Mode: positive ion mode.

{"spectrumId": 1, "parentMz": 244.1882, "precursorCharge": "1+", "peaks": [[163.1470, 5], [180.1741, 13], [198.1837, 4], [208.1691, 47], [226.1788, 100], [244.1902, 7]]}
Composition C13H26NO3+; not identified further. Estimated probability 1.00. Retention 978 s.

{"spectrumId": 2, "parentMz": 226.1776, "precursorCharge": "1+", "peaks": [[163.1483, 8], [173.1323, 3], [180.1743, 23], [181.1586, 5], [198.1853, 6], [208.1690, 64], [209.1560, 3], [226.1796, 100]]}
Composition C13H24NO2+; not identified further. Estimated probability 0.99. Retention 978 s.

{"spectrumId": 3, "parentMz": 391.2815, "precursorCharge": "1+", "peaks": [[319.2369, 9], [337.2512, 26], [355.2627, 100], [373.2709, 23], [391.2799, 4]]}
Likely formula C24H38O4 ([M+H]+, ion C24H39O4+). Estimated probability 0.99. Retention 971 s.

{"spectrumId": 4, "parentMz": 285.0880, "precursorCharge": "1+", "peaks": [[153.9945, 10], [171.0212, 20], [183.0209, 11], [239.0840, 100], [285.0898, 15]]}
Likely formula C12H16N2O4S ([M+H]+, ion C12H17N2O4S+). Likely class: Carboxylic acids and derivatives. Estimated probability 0.99. Retention 982 s.
Chance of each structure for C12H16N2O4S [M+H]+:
  CCC(C)C(NC(=O)c1cc(C(N)=O)cs1)C(=O)O (0.19)
  3-methyl-2-[(2-nitrophenyl)sulfanylamino]pentanoic acid, CCC(C)C(NSc1ccccc1[N+](=O)[O-])C(=O)O (0.12)
  not listed (0.69)

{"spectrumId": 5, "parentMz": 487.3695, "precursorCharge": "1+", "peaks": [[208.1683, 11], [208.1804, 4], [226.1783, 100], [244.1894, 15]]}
Composition C26H51N2O6+; not identified further. Estimated probability 0.97. Retention 979 s.

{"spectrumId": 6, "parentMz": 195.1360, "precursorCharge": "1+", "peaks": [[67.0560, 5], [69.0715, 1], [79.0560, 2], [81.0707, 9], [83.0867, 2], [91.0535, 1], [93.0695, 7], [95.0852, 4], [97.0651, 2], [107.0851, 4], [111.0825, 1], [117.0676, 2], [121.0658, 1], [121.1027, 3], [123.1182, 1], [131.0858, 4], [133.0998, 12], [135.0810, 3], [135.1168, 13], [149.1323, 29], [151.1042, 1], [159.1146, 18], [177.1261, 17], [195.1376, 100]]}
Composition C12H19O2+; not identified further. Estimated probability 1.00. Retention 989 s.

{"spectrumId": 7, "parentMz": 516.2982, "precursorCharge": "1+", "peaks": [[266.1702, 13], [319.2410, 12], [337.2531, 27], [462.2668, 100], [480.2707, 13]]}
[M+H]+ of Taurocholic acid (C26H45NO7S); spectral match. CC(CCC(=O)NCCS(=O)(=O)O)C1CCC2C3C(O)CC4CC(O)CCC4(C)C3CC(O)C12C. Retention 976 s.

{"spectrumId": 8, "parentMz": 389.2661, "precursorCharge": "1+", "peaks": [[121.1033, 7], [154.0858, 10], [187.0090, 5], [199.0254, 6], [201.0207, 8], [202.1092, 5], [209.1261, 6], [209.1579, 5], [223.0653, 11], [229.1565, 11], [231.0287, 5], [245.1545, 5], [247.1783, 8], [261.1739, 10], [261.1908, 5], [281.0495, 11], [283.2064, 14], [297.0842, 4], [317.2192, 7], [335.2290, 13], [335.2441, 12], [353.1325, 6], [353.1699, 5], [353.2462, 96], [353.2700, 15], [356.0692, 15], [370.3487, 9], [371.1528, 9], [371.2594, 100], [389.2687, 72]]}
Likely formula C24H36O4 ([M+H]+, ion C24H37O4+). Estimated probability 0.92. Retention 985 s.
Chance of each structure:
  3,12-Diketocholanic acid, CC(CCC(=O)O)C1CCC2C3CCC4CC(=O)CCC4(C)C3CC(=O)C12C as [M+H]+ (0.25)
  3beta-Hydroxy-11-oxo-5beta-chol-8-en-24-oic Acid, CC(CCC(=O)O)C1CCC2C3=C(C(=O)CC21C)C1(C)CCC(O)CC1CC3 as [M+H]+ (0.12)
  7-Ketodeoxycholic acid, CC(CCC(=O)O)C1CCC2C3C(=O)CC4CC(O)CCC4(C)C3CC(O)C12C as [M+H-H2O]+ (0.09)
  3alpha-Hydroxy-15-oxo-5beta-chol-8-en-24-oic Acid, CC(CCC(=O)O)C1CC(=O)C2C3=C(CCC21C)C1(C)CCC(O)CC1CC3 as [M+H]+ (0.08)
  3beta-Hydroxy-7-oxochol-5-en-24-oic Acid, CC(CCC(=O)O)C1CCC2C3C(=O)C=C4CC(O)CCC4(C)C3CCC12C as [M+H]+ (0.04)
  not listed (0.42)

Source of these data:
Organism or sample type: Aspergillus sydowii
Instrument: TripleTOF 5600
Method: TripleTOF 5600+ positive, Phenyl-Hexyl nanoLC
Time: 4 days
Material: culture supernatant
Strain: EXF-12860
Treatment: 5.13 M NaCl
Project: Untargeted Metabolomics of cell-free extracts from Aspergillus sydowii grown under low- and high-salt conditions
